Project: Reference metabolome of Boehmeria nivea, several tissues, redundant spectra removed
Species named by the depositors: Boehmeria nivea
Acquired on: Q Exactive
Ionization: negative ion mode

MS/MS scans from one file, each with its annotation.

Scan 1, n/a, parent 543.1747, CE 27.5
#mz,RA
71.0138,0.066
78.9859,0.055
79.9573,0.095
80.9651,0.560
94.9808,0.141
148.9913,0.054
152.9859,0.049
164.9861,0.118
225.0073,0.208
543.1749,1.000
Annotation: C21H35O14S-; most likely C21H36O14S as [M-H]-. No structure assigned.
Fragment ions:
71.0138 = C3H3O2-
78.9859 = CH3O2S-
80.9651 = HO3S-
94.9808 = CH3O3S-
148.9913 = C4H5O4S-
152.9859 = C3H5O5S-
164.9861 = C4H5O5S-
225.0073 = C6H9O7S-
543.1749 = C21H35O14S- (precursor)

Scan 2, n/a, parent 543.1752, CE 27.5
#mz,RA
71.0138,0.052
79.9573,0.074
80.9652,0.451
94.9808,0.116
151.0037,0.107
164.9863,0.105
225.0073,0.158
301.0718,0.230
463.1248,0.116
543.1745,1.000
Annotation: C21H35O14S-; most likely C21H36O14S as [M-H]-. No structure assigned.
Fragment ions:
71.0138 = C3H3O2-
80.9652 = HO3S-
94.9808 = CH3O3S-
164.9863 = C4H5O5S-
225.0073 = C6H9O7S-
543.1745 = C21H35O14S- (precursor)

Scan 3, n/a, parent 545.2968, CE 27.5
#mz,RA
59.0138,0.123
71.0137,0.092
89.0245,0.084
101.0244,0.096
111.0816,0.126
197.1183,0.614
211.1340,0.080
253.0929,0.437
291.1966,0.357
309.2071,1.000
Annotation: Composition C27H45O11-; not identified further.
Fragment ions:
59.0138 = C2H3O2-
71.0137 = C3H3O2-
89.0245 = C3H5O3-
101.0244 = C4H5O3-
111.0816 = C7H11O-
197.1183 = C11H17O3-
211.1340 = C12H19O3-
253.0929 = C9H17O8-
291.1966 = C18H27O3-
309.2071 = C18H29O4-

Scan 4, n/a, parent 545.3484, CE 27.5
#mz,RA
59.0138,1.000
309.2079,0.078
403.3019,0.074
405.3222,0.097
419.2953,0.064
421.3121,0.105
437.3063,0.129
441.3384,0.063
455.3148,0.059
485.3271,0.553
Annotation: Composition C32H49O7-; not identified further.
Fragment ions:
59.0138 = C2H3O2-
309.2079 = C18H29O4-
403.3019 = C29H39O-
421.3121 = C29H41O2-
437.3063 = C29H41O3-
441.3384 = C29H45O3-
485.3271 = C30H45O5- (C2H4O2 lost)

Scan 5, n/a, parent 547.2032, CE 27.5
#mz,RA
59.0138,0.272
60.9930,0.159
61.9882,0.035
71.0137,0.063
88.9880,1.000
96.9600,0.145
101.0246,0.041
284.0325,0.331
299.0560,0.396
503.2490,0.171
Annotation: Composition C24H35O14-; not identified further.
Fragment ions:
59.0138 = C2H3O2-
60.9930 = CHO3-
71.0137 = C3H3O2-
88.9880 = C2HO4-
101.0246 = C4H5O3-

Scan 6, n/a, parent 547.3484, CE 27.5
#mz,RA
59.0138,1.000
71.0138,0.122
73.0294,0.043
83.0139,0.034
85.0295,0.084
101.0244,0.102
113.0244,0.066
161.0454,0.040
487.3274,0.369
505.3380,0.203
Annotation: Composition C28H51O10-; not identified further.
Fragment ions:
59.0138 = C2H3O2-
71.0138 = C3H3O2-
73.0294 = C3H5O2-
85.0295 = C4H5O2-
101.0244 = C4H5O3-
113.0244 = C5H5O3-
161.0454 = C6H9O5-
505.3380 = C26H49O9- (C2H2O lost)

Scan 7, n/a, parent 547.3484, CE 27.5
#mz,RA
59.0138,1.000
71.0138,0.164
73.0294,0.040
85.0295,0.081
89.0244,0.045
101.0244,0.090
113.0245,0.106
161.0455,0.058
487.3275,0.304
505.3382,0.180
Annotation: Composition C28H51O10-; not identified further.
Fragment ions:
59.0138 = C2H3O2-
71.0138 = C3H3O2-
73.0294 = C3H5O2-
85.0295 = C4H5O2-
89.0244 = C3H5O3-
101.0244 = C4H5O3-
113.0245 = C5H5O3-
161.0455 = C6H9O5-
487.3275 = C26H47O8- (C2H4O2 lost)
505.3382 = C26H49O9- (C2H2O lost)

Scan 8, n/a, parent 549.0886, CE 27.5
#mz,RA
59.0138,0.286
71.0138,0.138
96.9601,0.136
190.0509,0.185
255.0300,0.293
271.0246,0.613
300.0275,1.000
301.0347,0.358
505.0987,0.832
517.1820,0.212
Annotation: C24H21O15-; most likely C24H22O15 as [M-H]-. No structure assigned. Likely class: Flavonoids.
Candidates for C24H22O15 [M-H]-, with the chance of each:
30% Quercetin 3-O-malonylglucoside, O=C(O)CC(=O)OCC1OC(Oc2c(-c3ccc(O)c(O)c3)oc3cc(O)cc(O)c3c2=O)C(O)C(O)C1O
8% O=C(O)CC(=O)OC1C(Oc2c(-c3ccc(O)c(O)c3)oc3cc(O)cc(O)c3c2=O)OC(CO)C(O)C1O
6% O=C(O)CC(=O)OC1C(O)C(CO)OC(Oc2c(-c3ccc(O)c(O)c3)oc3cc(O)cc(O)c3c2=O)C1O
56% other
Fragment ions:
59.0138 = C2H3O2-
71.0138 = C3H3O2-
300.0275 = C15H8O7-•
505.0987 = C23H21O13- (CO2 lost)

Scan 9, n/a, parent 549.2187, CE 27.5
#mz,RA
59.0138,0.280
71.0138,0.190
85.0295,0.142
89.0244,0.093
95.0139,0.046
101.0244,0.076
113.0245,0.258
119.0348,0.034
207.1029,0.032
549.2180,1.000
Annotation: Composition C24H37O14-; not identified further. Likely class: Fatty Acyls.
Fragment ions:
59.0138 = C2H3O2-
71.0138 = C3H3O2-
85.0295 = C4H5O2-
89.0244 = C3H5O3-
95.0139 = C5H3O2-
101.0244 = C4H5O3-
113.0245 = C5H5O3-
119.0348 = C4H7O4-
207.1029 = C12H15O3-
549.2180 = C24H37O14- (precursor)

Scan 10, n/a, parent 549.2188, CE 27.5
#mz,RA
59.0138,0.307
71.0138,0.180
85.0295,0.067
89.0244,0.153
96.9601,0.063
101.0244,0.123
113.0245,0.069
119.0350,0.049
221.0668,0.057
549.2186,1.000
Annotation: C24H37O14-; most likely C24H38O14 as [M-H]-. No structure assigned. Likely class: Fatty Acyls.
Candidates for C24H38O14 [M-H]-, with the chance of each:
10% O=C(O)CC1CCC(=O)C1CC=CCCOC1OC(CO)C(O)C(O)C1OC1OC(CO)C(O)C(O)C1O (in silico)
5% CC=CC(CC1C(=O)CCC1CC(=O)O)OC1OC(CO)C(OC2OC(CO)C(O)C(O)C2O)C(O)C1O
85% other
Fragment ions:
59.0138 = C2H3O2-
71.0138 = C3H3O2-
85.0295 = C4H5O2-
89.0244 = C3H5O3-
101.0244 = C4H5O3-
113.0245 = C5H5O3-
119.0350 = C4H7O4-
221.0668 = C8H13O7-
549.2186 = C24H37O14- (precursor)

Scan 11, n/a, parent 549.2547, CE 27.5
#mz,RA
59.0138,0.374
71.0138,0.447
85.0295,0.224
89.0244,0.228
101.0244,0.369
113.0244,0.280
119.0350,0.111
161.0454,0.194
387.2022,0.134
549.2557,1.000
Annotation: Composition C25H41O13-; not identified further.
Fragment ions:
59.0138 = C2H3O2-
71.0138 = C3H3O2-
85.0295 = C4H5O2-
89.0244 = C3H5O3-
101.0244 = C4H5O3-
113.0244 = C5H5O3-
119.0350 = C4H7O4-
161.0454 = C6H9O5-
549.2557 = C25H41O13- (precursor)

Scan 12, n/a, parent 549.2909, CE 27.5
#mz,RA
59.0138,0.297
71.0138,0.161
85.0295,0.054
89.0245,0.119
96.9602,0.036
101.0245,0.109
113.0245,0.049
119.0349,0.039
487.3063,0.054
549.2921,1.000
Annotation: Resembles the [M+HCOO]- spectrum of Linalyl beta-vicianoside (C=CC(C)(CCC=C(C)C)OC1OC(COC2OCC(O)C(O)C2O)C(O)C(O)C1O, m/z 493.2291); the precursor differs by +C4H8. So [M+HCOO]- of C25H44O10. The formula is firmer than the structure.
Fragment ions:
59.0138 = C2H3O2-
71.0138 = C3H3O2-
85.0295 = C4H5O2-
89.0245 = C3H5O3-
101.0245 = C4H5O3-
113.0245 = C5H5O3-
119.0349 = C4H7O4-
549.2921 = C26H45O12- (precursor)

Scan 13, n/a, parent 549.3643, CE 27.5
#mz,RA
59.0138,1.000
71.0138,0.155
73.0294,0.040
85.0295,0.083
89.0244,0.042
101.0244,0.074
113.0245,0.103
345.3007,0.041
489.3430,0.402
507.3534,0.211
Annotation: Composition C28H53O10-; not identified further.
Fragment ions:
59.0138 = C2H3O2-
71.0138 = C3H3O2-
73.0294 = C3H5O2-
85.0295 = C4H5O2-
89.0244 = C3H5O3-
101.0244 = C4H5O3-
113.0245 = C5H5O3-

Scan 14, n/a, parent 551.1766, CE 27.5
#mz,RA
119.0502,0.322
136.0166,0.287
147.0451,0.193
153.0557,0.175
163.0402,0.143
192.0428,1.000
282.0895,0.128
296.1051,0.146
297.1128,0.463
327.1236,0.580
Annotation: C26H31O13-; most likely C26H32O13 as [M-H]-. No structure assigned.
Fragment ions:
119.0502 = C8H7O-
136.0166 = C7H4O3-•
147.0451 = C9H7O2-
153.0557 = C8H9O3-
163.0402 = C9H7O3-
192.0428 = C10H8O4-•

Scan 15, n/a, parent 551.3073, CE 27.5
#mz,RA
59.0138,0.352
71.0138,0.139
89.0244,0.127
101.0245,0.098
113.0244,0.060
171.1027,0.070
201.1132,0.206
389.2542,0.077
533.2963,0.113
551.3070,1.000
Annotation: C26H47O12-; most likely C26H48O12 as [M-H]-. No structure assigned. Likely class: Fatty Acyls.
Fragment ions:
59.0138 = C2H3O2-
71.0138 = C3H3O2-
89.0244 = C3H5O3-
101.0245 = C4H5O3-
113.0244 = C5H5O3-
171.1027 = C9H15O3-
201.1132 = C10H17O4-
551.3070 = C26H47O12- (precursor)

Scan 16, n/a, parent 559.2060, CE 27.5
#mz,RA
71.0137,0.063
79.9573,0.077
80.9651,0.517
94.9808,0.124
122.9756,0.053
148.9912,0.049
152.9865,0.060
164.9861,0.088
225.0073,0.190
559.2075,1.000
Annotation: C22H39O14S-; most likely C22H40O14S as [M-H]-. No structure assigned.
Fragment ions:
71.0137 = C3H3O2-
80.9651 = HO3S-
94.9808 = CH3O3S-
122.9756 = C2H3O4S-
148.9912 = C4H5O4S-
152.9865 = C3H5O5S-
164.9861 = C4H5O5S-
225.0073 = C6H9O7S-
559.2075 = C22H39O14S- (precursor)

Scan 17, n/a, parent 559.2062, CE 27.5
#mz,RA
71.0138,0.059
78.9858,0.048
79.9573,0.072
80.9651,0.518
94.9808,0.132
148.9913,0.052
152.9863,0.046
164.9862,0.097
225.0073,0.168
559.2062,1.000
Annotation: C22H39O14S-; most likely C22H40O14S as [M-H]-. No structure assigned.
Fragment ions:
71.0138 = C3H3O2-
78.9858 = CH3O2S-
80.9651 = HO3S-
94.9808 = CH3O3S-
148.9913 = C4H5O4S-
152.9863 = C3H5O5S-
164.9862 = C4H5O5S-
225.0073 = C6H9O7S-
559.2062 = C22H39O14S- (precursor)

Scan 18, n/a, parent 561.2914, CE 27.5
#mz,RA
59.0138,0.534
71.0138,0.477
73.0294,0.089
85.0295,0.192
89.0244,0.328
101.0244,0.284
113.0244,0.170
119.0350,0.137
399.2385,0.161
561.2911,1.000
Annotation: C27H45O12-; most likely C27H46O12 as [M-H]-. No structure assigned.
Fragment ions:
59.0138 = C2H3O2-
71.0138 = C3H3O2-
73.0294 = C3H5O2-
85.0295 = C4H5O2-
89.0244 = C3H5O3-
101.0244 = C4H5O3-
113.0244 = C5H5O3-
119.0350 = C4H7O4-
561.2911 = C27H45O12- (precursor)

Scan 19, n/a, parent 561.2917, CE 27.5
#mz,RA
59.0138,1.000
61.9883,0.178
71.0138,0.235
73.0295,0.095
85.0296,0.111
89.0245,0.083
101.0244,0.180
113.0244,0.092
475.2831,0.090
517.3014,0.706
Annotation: Composition C27H45O12-; not identified further.
Fragment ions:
59.0138 = C2H3O2-
71.0138 = C3H3O2-
73.0295 = C3H5O2-
85.0296 = C4H5O2-
89.0245 = C3H5O3-
101.0244 = C4H5O3-
113.0244 = C5H5O3-

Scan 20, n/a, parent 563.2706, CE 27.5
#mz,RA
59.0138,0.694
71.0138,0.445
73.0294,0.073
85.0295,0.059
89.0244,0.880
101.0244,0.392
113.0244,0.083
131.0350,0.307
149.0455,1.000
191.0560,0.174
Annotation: Composition C26H43O13-; not identified further.
Fragment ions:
59.0138 = C2H3O2-
71.0138 = C3H3O2-
73.0294 = C3H5O2-
85.0295 = C4H5O2-
89.0244 = C3H5O3-
101.0244 = C4H5O3-
113.0244 = C5H5O3-
131.0350 = C5H7O4-
149.0455 = C5H9O5-
191.0560 = C7H11O6-

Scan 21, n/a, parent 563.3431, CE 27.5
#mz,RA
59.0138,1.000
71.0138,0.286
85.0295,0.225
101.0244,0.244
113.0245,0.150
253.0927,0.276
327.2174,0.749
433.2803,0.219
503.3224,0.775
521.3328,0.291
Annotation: Composition C28H51O11-; not identified further.
Fragment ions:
59.0138 = C2H3O2-
71.0138 = C3H3O2-
85.0295 = C4H5O2-
101.0244 = C4H5O3-
113.0245 = C5H5O3-
253.0927 = C9H17O8-
503.3224 = C26H47O9- (C2H4O2 lost)

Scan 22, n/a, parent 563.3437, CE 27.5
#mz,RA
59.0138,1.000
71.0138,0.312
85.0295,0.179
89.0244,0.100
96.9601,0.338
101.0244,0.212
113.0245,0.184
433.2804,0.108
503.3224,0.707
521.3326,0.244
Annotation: Composition C28H51O11-; not identified further.
Fragment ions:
59.0138 = C2H3O2-
71.0138 = C3H3O2-
85.0295 = C4H5O2-
89.0244 = C3H5O3-
101.0244 = C4H5O3-
113.0245 = C5H5O3-

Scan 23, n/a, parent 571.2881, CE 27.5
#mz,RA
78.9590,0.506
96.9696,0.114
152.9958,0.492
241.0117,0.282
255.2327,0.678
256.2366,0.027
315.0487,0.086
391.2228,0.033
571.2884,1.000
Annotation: [M-H]- of LPI 16:0, C25H49O12P (rule-based lipid annotation).
Fragment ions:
78.9590 = O3P-
96.9696 = H2O4P-
152.9958 = C3H6O5P-
241.0117 = C6H10O8P-
255.2327 = C16H31O2-
315.0487 = C9H16O10P-
571.2884 = C25H48O12P- (precursor)

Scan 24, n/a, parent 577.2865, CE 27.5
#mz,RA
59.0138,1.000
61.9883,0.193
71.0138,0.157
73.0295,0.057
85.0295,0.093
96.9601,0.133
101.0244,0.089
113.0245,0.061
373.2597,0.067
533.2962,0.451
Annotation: Composition C27H45O13-; not identified further.
Fragment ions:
59.0138 = C2H3O2-
71.0138 = C3H3O2-
73.0295 = C3H5O2-
85.0295 = C4H5O2-
101.0244 = C4H5O3-
113.0245 = C5H5O3-
373.2597 = C20H37O6-

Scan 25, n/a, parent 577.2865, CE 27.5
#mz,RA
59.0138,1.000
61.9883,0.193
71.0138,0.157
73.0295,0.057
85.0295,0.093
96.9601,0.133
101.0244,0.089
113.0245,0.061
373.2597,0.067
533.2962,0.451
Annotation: Composition C27H45O13-; not identified further.
Fragment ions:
59.0138 = C2H3O2-
71.0138 = C3H3O2-
73.0295 = C3H5O2-
85.0295 = C4H5O2-
101.0244 = C4H5O3-
113.0245 = C5H5O3-
373.2597 = C20H37O6-

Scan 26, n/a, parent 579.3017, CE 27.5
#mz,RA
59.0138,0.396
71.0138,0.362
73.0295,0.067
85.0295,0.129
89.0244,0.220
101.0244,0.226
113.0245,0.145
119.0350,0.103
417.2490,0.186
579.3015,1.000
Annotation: C27H47O13-; most likely C27H48O13 as [M-H]-. No structure assigned.
Fragment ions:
59.0138 = C2H3O2-
71.0138 = C3H3O2-
73.0295 = C3H5O2-
85.0295 = C4H5O2-
89.0244 = C3H5O3-
101.0244 = C4H5O3-
113.0245 = C5H5O3-
119.0350 = C4H7O4-
579.3015 = C27H47O13- (precursor)

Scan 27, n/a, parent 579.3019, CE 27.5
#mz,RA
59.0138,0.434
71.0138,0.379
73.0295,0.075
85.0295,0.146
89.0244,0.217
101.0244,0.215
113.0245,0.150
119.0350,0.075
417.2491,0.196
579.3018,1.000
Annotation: C27H47O13-; most likely C27H48O13 as [M-H]-. No structure assigned.
Fragment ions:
59.0138 = C2H3O2-
71.0138 = C3H3O2-
73.0295 = C3H5O2-
85.0295 = C4H5O2-
89.0244 = C3H5O3-
101.0244 = C4H5O3-
113.0245 = C5H5O3-
119.0350 = C4H7O4-
579.3018 = C27H47O13- (precursor)

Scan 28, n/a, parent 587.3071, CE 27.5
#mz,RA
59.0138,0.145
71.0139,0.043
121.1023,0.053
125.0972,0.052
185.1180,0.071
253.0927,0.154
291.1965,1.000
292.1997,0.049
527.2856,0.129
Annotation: Composition C29H47O12-; not identified further.
Fragment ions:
59.0138 = C2H3O2-
71.0139 = C3H3O2-
121.1023 = C9H13-
125.0972 = C8H13O-
185.1180 = C10H17O3-
291.1965 = C18H27O3-

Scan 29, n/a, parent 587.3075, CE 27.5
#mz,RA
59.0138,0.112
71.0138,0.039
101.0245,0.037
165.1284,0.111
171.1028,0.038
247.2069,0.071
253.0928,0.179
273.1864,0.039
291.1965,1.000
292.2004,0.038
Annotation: Composition C29H47O12-; not identified further. Likely class: Fatty Acyls.
Candidates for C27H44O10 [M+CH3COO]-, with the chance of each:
14% CCC=CCC1C(=O)C=CC1CCCCCCCC(=O)OCC(O)COC1OC(CO)C(O)C(O)C1O
86% other
Fragment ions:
59.0138 = C2H3O2-
165.1284 = C11H17O-
247.2069 = C17H27O-
253.0928 = C9H17O8-
291.1965 = C18H27O3-

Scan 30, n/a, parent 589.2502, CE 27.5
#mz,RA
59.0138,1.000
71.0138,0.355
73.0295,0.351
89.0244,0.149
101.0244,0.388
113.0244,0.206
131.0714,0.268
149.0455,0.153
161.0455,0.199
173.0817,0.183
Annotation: Composition C27H41O14-; not identified further.
Fragment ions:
59.0138 = C2H3O2-
71.0138 = C3H3O2-
73.0295 = C3H5O2-
89.0244 = C3H5O3-
101.0244 = C4H5O3-
113.0244 = C5H5O3-
131.0714 = C6H11O3-
149.0455 = C5H9O5-
161.0455 = C6H9O5-
173.0817 = C8H13O4-

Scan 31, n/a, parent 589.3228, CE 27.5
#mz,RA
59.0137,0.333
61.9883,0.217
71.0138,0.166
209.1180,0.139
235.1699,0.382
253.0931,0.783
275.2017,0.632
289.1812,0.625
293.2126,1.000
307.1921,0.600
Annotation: Composition C29H49O12-; not identified further.
Fragment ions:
59.0137 = C2H3O2-
71.0138 = C3H3O2-
209.1180 = C12H17O3-
253.0931 = C9H17O8-
275.2017 = C18H27O2-
289.1812 = C18H25O3-
293.2126 = C18H29O3-
307.1921 = C18H27O4-

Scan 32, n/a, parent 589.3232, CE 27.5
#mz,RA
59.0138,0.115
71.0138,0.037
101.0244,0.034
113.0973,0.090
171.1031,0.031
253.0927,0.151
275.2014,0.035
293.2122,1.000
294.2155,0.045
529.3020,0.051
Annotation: Composition C29H49O12-; not identified further. Likely class: Fatty Acyls.
Fragment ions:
59.0138 = C2H3O2-
113.0973 = C7H13O-
253.0927 = C9H17O8-
293.2122 = C18H29O3-
529.3020 = C27H45O10- (C2H4O2 lost)

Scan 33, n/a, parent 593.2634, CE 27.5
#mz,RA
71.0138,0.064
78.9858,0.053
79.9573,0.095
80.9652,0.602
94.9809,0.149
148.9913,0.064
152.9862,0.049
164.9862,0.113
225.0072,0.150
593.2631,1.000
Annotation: C27H45O12S-; most likely C27H46O12S as [M-H]-. No structure assigned.
Fragment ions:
71.0138 = C3H3O2-
78.9858 = CH3O2S-
80.9652 = HO3S-
94.9809 = CH3O3S-
148.9913 = C4H5O4S-
152.9862 = C3H5O5S-
164.9862 = C4H5O5S-
225.0072 = C6H9O7S-
593.2631 = C27H45O12S- (precursor)

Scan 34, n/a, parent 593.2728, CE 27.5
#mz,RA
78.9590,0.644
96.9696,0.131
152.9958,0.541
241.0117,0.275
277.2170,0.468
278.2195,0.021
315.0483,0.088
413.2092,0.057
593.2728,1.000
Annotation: lysophosphatidylinositol; LPI 18:3; C27H47O12P; [M-H]-.
Fragment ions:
78.9590 = O3P-
96.9696 = H2O4P-
152.9958 = C3H6O5P-
241.0117 = C6H10O8P-
593.2728 = C27H46O12P- (precursor)

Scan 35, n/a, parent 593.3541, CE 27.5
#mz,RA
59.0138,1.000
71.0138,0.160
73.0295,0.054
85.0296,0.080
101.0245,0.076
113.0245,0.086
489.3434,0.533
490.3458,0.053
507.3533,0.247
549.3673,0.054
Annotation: C29H53O12-; most likely C29H54O12 as [M-H]-. No structure assigned.
Fragment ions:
59.0138 = C2H3O2-
71.0138 = C3H3O2-
73.0295 = C3H5O2-
85.0296 = C4H5O2-
101.0245 = C4H5O3-
113.0245 = C5H5O3-
489.3434 = C26H49O8-
549.3673 = C28H53O10- (CO2 lost)

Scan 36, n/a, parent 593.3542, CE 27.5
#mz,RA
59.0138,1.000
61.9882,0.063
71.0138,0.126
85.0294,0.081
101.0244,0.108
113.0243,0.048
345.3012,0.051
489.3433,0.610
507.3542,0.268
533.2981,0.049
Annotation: Composition C29H53O12-; not identified further.
Fragment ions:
59.0138 = C2H3O2-
71.0138 = C3H3O2-
85.0294 = C4H5O2-
101.0244 = C4H5O3-
113.0243 = C5H5O3-
345.3012 = C20H41O4-
489.3433 = C26H49O8-
507.3542 = C26H51O9- (C3H2O3 lost)
533.2981 = C26H45O11- (C3H8O lost)

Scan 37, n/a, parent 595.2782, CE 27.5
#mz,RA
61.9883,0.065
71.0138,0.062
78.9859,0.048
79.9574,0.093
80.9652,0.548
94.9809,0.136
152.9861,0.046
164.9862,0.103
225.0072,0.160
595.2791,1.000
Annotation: Composition C27H47O12S-; not identified further. Likely class: Glycerolipids.
Fragment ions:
71.0138 = C3H3O2-
78.9859 = CH3O2S-
80.9652 = HO3S-
94.9809 = CH3O3S-
152.9861 = C3H5O5S-
164.9862 = C4H5O5S-
225.0072 = C6H9O7S-
595.2791 = C27H47O12S- (precursor)

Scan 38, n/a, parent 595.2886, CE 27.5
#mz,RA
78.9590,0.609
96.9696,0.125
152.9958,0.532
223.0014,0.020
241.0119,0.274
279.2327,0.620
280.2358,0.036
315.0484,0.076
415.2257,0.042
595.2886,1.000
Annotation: LPI 18:2, C27H49O12P, [M-H]-; lysophosphatidylinositol by its class-specific fragments.
Fragment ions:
78.9590 = O3P-
96.9696 = H2O4P-
152.9958 = C3H6O5P-
241.0119 = C6H10O8P-
415.2257 = C21H36O6P-
595.2886 = C27H48O12P- (precursor)
